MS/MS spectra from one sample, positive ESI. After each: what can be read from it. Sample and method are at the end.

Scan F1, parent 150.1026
68.0502  8 C4H6N+ loss of C4H6N2
109.0764  65 C6H9N2+ loss of C2H3N
110.0842  1
150.1026  100 C8H12N3+ precursor
The ion is C8H12N3+. Likely class: Azoles. Estimated probability 1.00. Collision energy 30.

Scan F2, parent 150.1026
68.0501  7 C4H6N+ loss of C4H6N2
109.0764  59 C6H9N2+ loss of C2H3N
150.1026  100 C8H12N3+ precursor
The ion is C8H12N3+. Estimated probability 0.99. Collision energy 30.

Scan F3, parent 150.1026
52.8938  5
63.9025  5
68.0502  24 C4H6N+ loss of C4H6N2
71.0498  6
106.1077  5
109.0764  100 C6H9N2+ loss of C2H3N
111.9539  5
150.1026  94 C8H12N3+ precursor
The ion is C8H12N3+. Estimated probability 0.99. Collision energy 30.

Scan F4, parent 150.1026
68.0501  5 C4H6N+ loss of C4H6N2
109.0764  59 C6H9N2+ loss of C2H3N
150.1026  100 C8H12N3+ precursor
The ion is C8H12N3+. Estimated probability 1.00. Collision energy 30.

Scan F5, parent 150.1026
56.0259  2
56.0442  2
66.9704  2
68.0501  8 C4H6N+ loss of C4H6N2
109.0765  79 C6H9N2+ loss of C2H3N
150.1027  100 C8H12N3+ precursor
The ion is C8H12N3+. Estimated probability 1.00. Collision energy 30.
